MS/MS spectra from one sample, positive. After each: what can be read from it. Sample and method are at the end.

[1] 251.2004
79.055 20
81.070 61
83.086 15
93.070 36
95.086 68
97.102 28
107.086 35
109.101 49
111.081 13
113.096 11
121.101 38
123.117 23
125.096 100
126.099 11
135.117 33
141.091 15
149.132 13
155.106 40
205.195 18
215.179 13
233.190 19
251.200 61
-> The ion is C16H27O2+. Estimated probability 1.00. RT 307 s.
Fragment ions: 251.200: C16H27O2+ precursor; 233.190: C16H25O+ (H2O lost); 215.179: C16H23+ (2 H2O lost); 205.195: C15H25+ (CH2O2 lost); 155.106: C9H15O2+ (C7H12 lost); 149.132: C11H17+; 141.091: C8H13O2+; 135.117: C10H15+; 125.096: C8H13O+; 123.117: C9H15+; 121.101: C9H13+; 113.096: C7H13O+; 111.081: C7H11O+; 109.101: C8H13+; 107.086: C8H11+; 97.102: C7H13+; 95.086: C7H11+; 93.070: C7H9+; 83.086: C6H11+; 81.070: C6H9+; 79.055: C6H7+

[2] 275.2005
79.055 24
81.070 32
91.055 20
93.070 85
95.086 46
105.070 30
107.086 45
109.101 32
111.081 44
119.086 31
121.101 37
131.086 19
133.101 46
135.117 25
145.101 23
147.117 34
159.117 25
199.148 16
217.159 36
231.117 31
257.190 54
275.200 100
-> The ion is C18H27O2+. Estimated probability 1.00. RT 307 s.
Fragment ions: 275.200: C18H27O2+ precursor; 257.190: C18H25O+ (H2O lost); 217.159: C15H21O+ (C3H6O lost); 199.148: C15H19+ (C3H8O2 lost); 159.117: C12H15+; 147.117: C11H15+; 145.101: C11H13+; 135.117: C10H15+; 133.101: C10H13+; 131.086: C10H11+; 121.101: C9H13+; 119.086: C9H11+; 111.081: C7H11O+; 109.101: C8H13+; 107.086: C8H11+; 105.070: C8H9+; 95.086: C7H11+; 93.070: C7H9+; 91.055: C7H7+; 81.070: C6H9+; 79.055: C6H7+

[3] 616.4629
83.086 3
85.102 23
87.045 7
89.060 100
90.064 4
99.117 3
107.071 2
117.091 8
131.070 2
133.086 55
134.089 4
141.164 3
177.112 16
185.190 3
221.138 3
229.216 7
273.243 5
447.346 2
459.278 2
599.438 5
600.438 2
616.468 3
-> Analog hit: Polidocanol | CCCCCCCCCCCCOCCOCCOCCOCCOCCOCCOCCOCCOCCO | [M+NH4]+ | delta +15.9949 | +O. 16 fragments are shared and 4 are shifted. Formula C30H62O11, [M+NH4]+. Probably an extra oxygen (hydroxylated or oxidized form); the site is not known. The link is tentative. RT 310 s.
Fragment ions: 616.468: C30H66NO11+ precursor; 599.438: C30H63O11+ (NH3 lost); 273.243: C16H33O3+; 229.216: C14H29O2+; 221.138: C10H21O5+; 185.190: C12H25O+; 177.112: C8H17O4+; 133.086: C6H13O3+; 131.070: C6H11O3+; 117.091: C6H13O2+; 107.071: C4H11O3+; 99.117: C7H15+; 89.060: C4H9O2+; 87.045: C4H7O2+; 85.102: C6H13+; 83.086: C6H11+

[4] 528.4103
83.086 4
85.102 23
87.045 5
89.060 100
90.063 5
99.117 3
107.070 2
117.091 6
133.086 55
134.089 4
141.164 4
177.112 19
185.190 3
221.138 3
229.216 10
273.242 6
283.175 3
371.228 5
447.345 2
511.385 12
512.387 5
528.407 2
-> C26H58NO9+; most likely C26H54O9 as [M+NH4]+. No structure assigned. Class: Organooxygen compounds. Estimated probability 0.99. RT 311 s.
Fragment ions: 528.407: C26H58NO9+ precursor; 511.385: C26H55O9+ (NH3 lost); 371.228: C16H35O9+; 273.242: C16H33O3+; 229.216: C14H29O2+; 177.112: C8H17O4+; 133.086: C6H13O3+; 117.091: C6H13O2+; 89.060: C4H9O2+; 87.045: C4H7O2+; 85.102: C6H13+
Chance of each structure for C26H54O9 [M+NH4]+: CCCCCCCCCCOCCOCCOCCOCCOCCOCCOCCOCCO, p=0.46; CC(C)CCCCCCCOCCOCCOCCOCCOCCOCCOCCOCCO, p=0.05; other, p=0.49

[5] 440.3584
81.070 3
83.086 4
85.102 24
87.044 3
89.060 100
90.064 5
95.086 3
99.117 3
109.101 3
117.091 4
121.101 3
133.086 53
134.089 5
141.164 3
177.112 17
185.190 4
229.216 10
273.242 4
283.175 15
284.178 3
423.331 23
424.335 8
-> C22H50NO7+; most likely C22H46O7 as [M+NH4]+. No structure assigned. Class: Organooxygen compounds. Estimated probability 0.99. RT 312 s.
Fragment ions: 423.331: C22H47O7+ (NH3 lost); 283.175: C12H27O7+; 229.216: C14H29O2+; 177.112: C8H17O4+; 133.086: C6H13O3+; 89.060: C4H9O2+; 85.102: C6H13+; 83.086: C6H11+
Chance of each structure for C22H46O7 [M+NH4]+: CCCCCCCCCCOCCOCCOCCOCCOCCOCCO, p=0.45; CC(C)CCCCCCCOCCOCCOCCOCCOCCOCCO, p=0.06; other, p=0.49

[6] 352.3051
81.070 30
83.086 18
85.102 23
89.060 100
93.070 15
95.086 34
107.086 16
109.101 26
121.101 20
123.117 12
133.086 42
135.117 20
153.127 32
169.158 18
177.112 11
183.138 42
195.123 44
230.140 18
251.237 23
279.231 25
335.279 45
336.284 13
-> C18H42NO5+; most likely C18H38O5 as [M+NH4]+. No structure assigned. Class: Organooxygen compounds. Estimated probability 0.98. RT 313 s.
Fragment ions: 335.279: C18H39O5+ (NH3 lost); 251.237: C17H31O+; 195.123: C8H19O5+; 183.138: C11H19O2+; 169.158: C11H21O+; 153.127: C10H17O+; 135.117: C10H15+; 123.117: C9H15+; 121.101: C9H13+; 109.101: C8H13+; 107.086: C8H11+; 95.086: C7H11+; 93.070: C7H9+; 85.102: C6H13+; 83.086: C6H11+; 81.070: C6H9+
Chance of each structure for C18H38O5 [M+NH4]+: 2-[2-[2-(2-decoxyethoxy)ethoxy]ethoxy]ethanol, CCCCCCCCCCOCCOCCOCCOCCO, p=0.13; other, p=0.87

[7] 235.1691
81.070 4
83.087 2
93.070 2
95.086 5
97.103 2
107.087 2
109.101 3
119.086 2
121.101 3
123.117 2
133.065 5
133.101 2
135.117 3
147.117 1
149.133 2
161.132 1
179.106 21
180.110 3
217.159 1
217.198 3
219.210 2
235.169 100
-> C15H23O2+; most likely C15H22O2 as [M+H]+. No structure assigned. Estimated probability 0.98. RT 313 s.
Fragment ions: 235.169: C15H23O2+ precursor; 217.159: C15H21O+ (H2O lost); 179.106: C11H15O2+ (C4H8 lost); 161.132: C12H17+ (C3H6O2 lost); 149.133: C11H17+ (C4H6O2 lost); 147.117: C11H15+ (C4H8O2 lost); 135.117: C10H15+; 133.101: C10H13+; 133.065: C9H9O+; 123.117: C9H15+; 121.101: C9H13+; 119.086: C9H11+; 109.101: C8H13+; 95.086: C7H11+; 93.070: C7H9+; 81.070: C6H9+
Chance of each structure for C15H22O2 [M+H]+: 3,5-Ditert-butyl-4-hydroxybenzaldehyde, CC(C)(C)c1cc(C=O)cc(C(C)(C)C)c1O, p=0.48; 3,5-Di-tert-butylsalicylaldehyde, CC(C)(C)c1cc(C=O)c(O)c(C(C)(C)C)c1, p=0.22; 3,5-Di-tert-butylbenzoic acid, CC(C)(C)c1cc(C(=O)O)cc(C(C)(C)C)c1, p=0.03; other, p=0.27

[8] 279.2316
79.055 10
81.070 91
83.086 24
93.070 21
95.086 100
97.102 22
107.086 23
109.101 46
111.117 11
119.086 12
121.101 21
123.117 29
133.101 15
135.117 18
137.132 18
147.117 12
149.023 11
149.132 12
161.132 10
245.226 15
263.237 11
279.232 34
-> The ion is C18H31O2+. Estimated probability 1.00. RT 314 s.
Fragment ions: 279.232: C18H31O2+ precursor; 161.132: C12H17+; 149.132: C11H17+; 147.117: C11H15+; 137.132: C10H17+; 135.117: C10H15+; 133.101: C10H13+; 123.117: C9H15+; 121.101: C9H13+; 119.086: C9H11+; 111.117: C8H15+; 109.101: C8H13+; 107.086: C8H11+; 97.102: C7H13+; 95.086: C7H11+; 93.070: C7H9+; 83.086: C6H11+; 81.070: C6H9+; 79.055: C6H7+

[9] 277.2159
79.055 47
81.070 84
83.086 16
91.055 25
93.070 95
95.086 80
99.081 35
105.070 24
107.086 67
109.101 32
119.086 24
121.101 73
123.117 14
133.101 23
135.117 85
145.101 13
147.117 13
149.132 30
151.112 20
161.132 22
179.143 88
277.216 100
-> The ion is C18H29O2+. Possibly formed in the source. Estimated probability 1.00. RT 315 s.
Fragment ions: 277.216: C18H29O2+ precursor; 179.143: C12H19O+ (C6H10O lost); 161.132: C12H17+; 151.112: C10H15O+; 149.132: C11H17+; 147.117: C11H15+; 145.101: C11H13+; 135.117: C10H15+; 133.101: C10H13+; 123.117: C9H15+; 121.101: C9H13+; 119.086: C9H11+; 109.101: C8H13+; 107.086: C8H11+; 105.070: C8H9+; 99.081: C6H11O+; 95.086: C7H11+; 93.070: C7H9+; 91.055: C7H7+; 83.086: C6H11+; 81.070: C6H9+; 79.055: C6H7+

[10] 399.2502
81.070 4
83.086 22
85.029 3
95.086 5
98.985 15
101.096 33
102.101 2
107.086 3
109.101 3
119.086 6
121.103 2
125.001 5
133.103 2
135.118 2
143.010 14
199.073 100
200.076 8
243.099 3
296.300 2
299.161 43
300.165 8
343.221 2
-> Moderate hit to Tri(butoxyethyl)phosphate, CCCCOCCOP(=O)(OCCOCCCC)OCCOCCCC; C18H39O7P as [M+H]+. The formula is firmer than the structure. RT 317 s.
Fragment ions: 299.161: C12H28O6P+; 243.099: C8H20O6P+; 199.073: C6H16O5P+; 143.010: C2H8O5P+; 101.096: C6H13O+; 98.985: H4O4P+; 83.086: C6H11+

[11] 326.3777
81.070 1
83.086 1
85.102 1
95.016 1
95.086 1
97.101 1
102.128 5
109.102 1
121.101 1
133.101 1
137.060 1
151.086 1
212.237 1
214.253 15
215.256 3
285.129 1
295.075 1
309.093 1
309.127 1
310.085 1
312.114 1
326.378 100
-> The ion is C22H48N+. Class: Organonitrogen compounds. Estimated probability 0.95. RT 317 s.
Fragment ions: 326.378: C22H48N+ precursor; 214.253: C14H32N+; 102.128: C6H16N+; 83.086: C6H11+

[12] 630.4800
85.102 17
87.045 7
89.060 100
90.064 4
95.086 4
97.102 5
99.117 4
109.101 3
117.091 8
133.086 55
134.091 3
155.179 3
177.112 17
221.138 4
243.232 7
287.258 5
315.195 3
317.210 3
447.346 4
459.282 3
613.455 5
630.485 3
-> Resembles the [M+NH4]+ spectrum of Polidocanol (CCCCCCCCCCCCOCCOCCOCCOCCOCCOCCOCCOCCOCCO, m/z 600.4681); the precursor differs by +CH2O. (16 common, 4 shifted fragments) Formula C31H64O11, [M+NH4]+. The formula is firmer than the structure. RT 319 s.
Fragment ions: 630.485: C31H68NO11+ precursor; 613.455: C31H65O11+ (NH3 lost); 287.258: C17H35O3+; 243.232: C15H31O2+; 221.138: C10H21O5+; 177.112: C8H17O4+; 133.086: C6H13O3+; 117.091: C6H13O2+; 99.117: C7H15+; 97.102: C7H13+; 89.060: C4H9O2+; 87.045: C4H7O2+; 85.102: C6H13+

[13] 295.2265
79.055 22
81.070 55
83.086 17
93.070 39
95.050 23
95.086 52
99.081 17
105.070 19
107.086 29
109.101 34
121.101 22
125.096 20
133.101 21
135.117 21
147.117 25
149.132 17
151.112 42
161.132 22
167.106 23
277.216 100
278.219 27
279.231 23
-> The ion is C18H31O3+. Estimated probability 1.00. RT 319 s.
Fragment ions: 277.216: C18H29O2+ (H2O lost); 167.106: C10H15O2+; 161.132: C12H17+; 151.112: C10H15O+; 149.132: C11H17+; 147.117: C11H15+; 135.117: C10H15+; 133.101: C10H13+; 125.096: C8H13O+; 121.101: C9H13+; 109.101: C8H13+; 107.086: C8H11+; 105.070: C8H9+; 99.081: C6H11O+; 95.086: C7H11+; 95.050: C6H7O+; 93.070: C7H9+; 83.086: C6H11+; 81.070: C6H9+; 79.055: C6H7+

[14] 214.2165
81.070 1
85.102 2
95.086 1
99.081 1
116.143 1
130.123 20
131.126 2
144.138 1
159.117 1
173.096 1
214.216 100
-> C13H28NO+; most likely C13H27NO as [M+H]+. No structure assigned. Estimated probability 0.99. RT 320 s.
Fragment ions: 214.216: C13H28NO+ precursor; 130.123: C7H16NO+ (C6H12 lost); 116.143: C7H18N+ (C6H10O lost); 99.081: C6H11O+; 95.086: C7H11+; 85.102: C6H13+

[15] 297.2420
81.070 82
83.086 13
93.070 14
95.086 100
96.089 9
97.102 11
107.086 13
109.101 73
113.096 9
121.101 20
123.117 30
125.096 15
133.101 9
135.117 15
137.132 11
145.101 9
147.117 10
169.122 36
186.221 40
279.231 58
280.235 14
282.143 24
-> The ion is C18H33O3+. Estimated probability 1.00. RT 320 s.
Fragment ions: 279.231: C18H31O2+ (H2O lost); 169.122: C10H17O2+; 147.117: C11H15+; 145.101: C11H13+; 137.132: C10H17+; 135.117: C10H15+; 133.101: C10H13+; 125.096: C8H13O+; 123.117: C9H15+; 121.101: C9H13+; 113.096: C7H13O+; 109.101: C8H13+; 107.086: C8H11+; 97.102: C7H13+; 95.086: C7H11+; 93.070: C7H9+; 83.086: C6H11+; 81.070: C6H9+

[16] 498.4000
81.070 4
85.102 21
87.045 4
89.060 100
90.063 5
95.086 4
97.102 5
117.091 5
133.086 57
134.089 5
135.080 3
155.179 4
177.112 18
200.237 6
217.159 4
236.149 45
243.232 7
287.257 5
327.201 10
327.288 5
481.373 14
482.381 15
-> The ion is C25H56NO8+. Class: Organooxygen compounds. Estimated probability 0.99. RT 321 s.
Fragment ions: 481.373: C25H53O8+ (NH3 lost); 327.201: C14H31O8+; 243.232: C15H31O2+; 236.149: C10H22NO5+; 200.237: C13H30N+; 177.112: C8H17O4+; 133.086: C6H13O3+; 117.091: C6H13O2+; 97.102: C7H13+; 89.060: C4H9O2+; 87.045: C4H7O2+; 85.102: C6H13+

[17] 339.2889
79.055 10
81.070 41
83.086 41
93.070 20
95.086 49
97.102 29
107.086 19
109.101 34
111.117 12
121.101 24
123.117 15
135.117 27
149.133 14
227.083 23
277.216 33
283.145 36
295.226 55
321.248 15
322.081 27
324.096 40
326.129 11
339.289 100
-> The ion is C21H39O3+. Estimated probability 1.00. RT 321 s.
Fragment ions: 339.289: C21H39O3+ precursor; 295.226: C18H31O3+ (C3H8 lost); 277.216: C18H29O2+ (C3H10O lost); 149.133: C11H17+; 135.117: C10H15+; 123.117: C9H15+; 121.101: C9H13+; 111.117: C8H15+; 109.101: C8H13+; 107.086: C8H11+; 97.102: C7H13+; 95.086: C7H11+; 93.070: C7H9+; 83.086: C6H11+; 81.070: C6H9+; 79.055: C6H7+

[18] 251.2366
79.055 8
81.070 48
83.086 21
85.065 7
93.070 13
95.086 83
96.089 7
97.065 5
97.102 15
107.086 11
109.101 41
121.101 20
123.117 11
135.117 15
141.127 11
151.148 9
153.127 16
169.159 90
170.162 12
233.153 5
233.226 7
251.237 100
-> The ion is C17H31O+. Estimated probability 0.99. RT 323 s.
Fragment ions: 251.237: C17H31O+ precursor; 233.226: C17H29+ (H2O lost); 169.159: C11H21O+ (C6H10 lost); 153.127: C10H17O+ (C7H14 lost); 151.148: C11H19+; 141.127: C9H17O+; 135.117: C10H15+; 123.117: C9H15+; 121.101: C9H13+; 109.101: C8H13+; 107.086: C8H11+; 97.102: C7H13+; 97.065: C6H9O+; 95.086: C7H11+; 93.070: C7H9+; 85.065: C5H9O+; 83.086: C6H11+; 81.070: C6H9+; 79.055: C6H7+

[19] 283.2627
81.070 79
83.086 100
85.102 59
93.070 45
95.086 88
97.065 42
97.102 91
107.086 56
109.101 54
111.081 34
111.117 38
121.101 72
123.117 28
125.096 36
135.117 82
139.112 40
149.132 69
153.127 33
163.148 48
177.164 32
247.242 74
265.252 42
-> The ion is C18H35O2+. Estimated probability 1.00. RT 323 s.
Fragment ions: 265.252: C18H33O+ (H2O lost); 247.242: C18H31+ (2 H2O lost); 153.127: C10H17O+; 149.132: C11H17+; 139.112: C9H15O+; 135.117: C10H15+; 125.096: C8H13O+; 123.117: C9H15+; 121.101: C9H13+; 111.117: C8H15+; 111.081: C7H11O+; 109.101: C8H13+; 107.086: C8H11+; 97.102: C7H13+; 97.065: C6H9O+; 95.086: C7H11+; 93.070: C7H9+; 85.102: C6H13+; 83.086: C6H11+; 81.070: C6H9+

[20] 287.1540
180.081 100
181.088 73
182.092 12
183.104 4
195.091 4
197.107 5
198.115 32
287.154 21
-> C20H19N2+; most likely C20H18N2 as [M+H]+. No structure assigned. Estimated probability 0.71. RT 323 s.
Fragment ions: 287.154: C20H19N2+ precursor; 198.115: C13H14N2+•; 197.107: C13H13N2+ (C7H6 lost); 195.091: C13H11N2+ (C7H8 lost); 181.088: C13H11N+•; 180.081: C13H10N+

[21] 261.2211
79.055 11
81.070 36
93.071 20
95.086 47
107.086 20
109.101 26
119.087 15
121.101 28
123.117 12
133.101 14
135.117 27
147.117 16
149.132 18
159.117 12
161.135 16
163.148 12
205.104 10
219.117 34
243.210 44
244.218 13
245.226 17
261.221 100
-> The ion is C18H29O+. Estimated probability 1.00. RT 325 s.
Fragment ions: 261.221: C18H29O+ precursor; 244.218: C18H28+•; 243.210: C18H27+ (H2O lost); 163.148: C12H19+ (C6H10O lost); 159.117: C12H15+; 149.132: C11H17+; 147.117: C11H15+; 135.117: C10H15+; 133.101: C10H13+; 123.117: C9H15+; 121.101: C9H13+; 109.101: C8H13+; 107.086: C8H11+; 95.086: C7H11+; 81.070: C6H9+; 79.055: C6H7+

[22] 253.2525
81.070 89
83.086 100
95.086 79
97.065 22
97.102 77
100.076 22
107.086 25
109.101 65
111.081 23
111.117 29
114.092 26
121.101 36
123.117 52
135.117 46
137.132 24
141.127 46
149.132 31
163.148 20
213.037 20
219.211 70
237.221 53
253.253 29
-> The ion is C17H33O+. Estimated probability 1.00. RT 327 s.
Fragment ions: 253.253: C17H33O+ precursor; 237.221: C16H29O+ (CH4 lost); 219.211: C16H27+ (CH6O lost); 141.127: C9H17O+; 137.132: C10H17+; 135.117: C10H15+; 123.117: C9H15+; 121.101: C9H13+; 111.117: C8H15+; 111.081: C7H11O+; 109.101: C8H13+; 107.086: C8H11+; 97.102: C7H13+; 97.065: C6H9O+; 95.086: C7H11+; 83.086: C6H11+; 81.070: C6H9+

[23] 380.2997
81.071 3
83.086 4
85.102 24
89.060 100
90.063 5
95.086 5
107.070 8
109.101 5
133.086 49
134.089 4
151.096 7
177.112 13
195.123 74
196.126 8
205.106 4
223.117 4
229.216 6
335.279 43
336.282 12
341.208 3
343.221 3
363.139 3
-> C19H42NO6+; most likely C19H38O6 as [M+NH4]+. No structure assigned. Class: Carboxylic acids and derivatives. Estimated probability 0.96. RT 328 s.
Fragment ions: 335.279: C18H39O5+ (CH3NO lost); 229.216: C14H29O2+; 223.117: C9H19O6+; 195.123: C8H19O5+; 177.112: C8H17O4+; 151.096: C6H15O4+; 133.086: C6H13O3+; 109.101: C8H13+; 107.070: C4H11O3+; 95.086: C7H11+; 89.060: C4H9O2+; 85.102: C6H13+; 83.086: C6H11+
Chance of each structure for C19H38O6 [M+NH4]+: CCCCCCCCCCOCCOCCOCCOCCOC=O (in silico), p=0.18; other, p=0.82

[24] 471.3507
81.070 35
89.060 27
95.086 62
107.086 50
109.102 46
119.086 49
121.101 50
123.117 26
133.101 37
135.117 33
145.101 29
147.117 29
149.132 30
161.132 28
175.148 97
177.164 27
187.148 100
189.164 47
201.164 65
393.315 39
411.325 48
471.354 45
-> C30H47O4+; most likely C30H46O4 as [M+H]+. No structure assigned. Class: Prenol lipids. Estimated probability 0.90. RT 328 s.
Fragment ions: 411.325: C28H43O2+ (C2H4O2 lost); 393.315: C28H41O+ (C2H6O3 lost); 201.164: C15H21+; 189.164: C14H21+; 187.148: C14H19+; 177.164: C13H21+; 175.148: C13H19+; 161.132: C12H17+; 149.132: C11H17+; 147.117: C11H15+; 145.101: C11H13+; 135.117: C10H15+; 133.101: C10H13+; 123.117: C9H15+; 121.101: C9H13+; 119.086: C9H11+; 109.102: C8H13+; 107.086: C8H11+; 95.086: C7H11+; 81.070: C6H9+
Chance of each structure for C30H46O4 [M+H]+: C=C(C)C1CCC2(C(=O)O)CCC3(C)C(CCC4C5(C)CCC(=O)C(C)(C)C5C(O)CC43C)C12, p=0.10; Gypsogenin, CC1(C)CCC2(C(=O)O)CCC3(C)C(=CCC4C5(C)CCC(O)C(C)(C=O)C5CCC43C)C2C1, p=0.07; other, p=0.83

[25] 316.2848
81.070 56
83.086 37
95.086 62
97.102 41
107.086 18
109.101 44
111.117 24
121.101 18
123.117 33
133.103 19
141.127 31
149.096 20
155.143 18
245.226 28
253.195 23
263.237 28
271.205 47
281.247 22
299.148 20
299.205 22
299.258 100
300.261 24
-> C18H38NO3+; most likely C18H34O3 as [M+NH4]+. No structure assigned. Class: Fatty Acyls. Estimated probability 0.93. RT 329 s.
Fragment ions: 299.258: C18H35O3+ (NH3 lost); 281.247: C18H33O2+ (H2O + NH3 lost); 263.237: C18H31O+ (2 H2O + NH3 lost); 245.226: C18H29+ (H9NO3 lost); 155.143: C10H19O+; 149.096: C10H13O+; 141.127: C9H17O+; 123.117: C9H15+; 121.101: C9H13+; 111.117: C8H15+; 109.101: C8H13+; 107.086: C8H11+; 97.102: C7H13+; 95.086: C7H11+; 83.086: C6H11+; 81.070: C6H9+
Chance of each structure for C18H34O3 [M+NH4]+: FA 18:1+1O, CCCCCCCCC1OC1CCCCCCCC(=O)O, p=0.29; 10-Oxooctadecanoic acid, CCCCCCCCC(=O)CCCCCCCCC(=O)O, p=0.25; 9-Oxooctadecanoic acid, CCCCCCCCCC(=O)CCCCCCCC(=O)O, p=0.04; other, p=0.42

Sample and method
Source given for the study: Homo sapiens
Mass spectrometer: Q Exactive
Preparation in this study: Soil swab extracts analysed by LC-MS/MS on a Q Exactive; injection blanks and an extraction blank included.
Time: 10 days since placement
Treatment: corpse decomposition
Setting: pine forest
Material: soil beneath corpse left hip
Health: post rupture
Data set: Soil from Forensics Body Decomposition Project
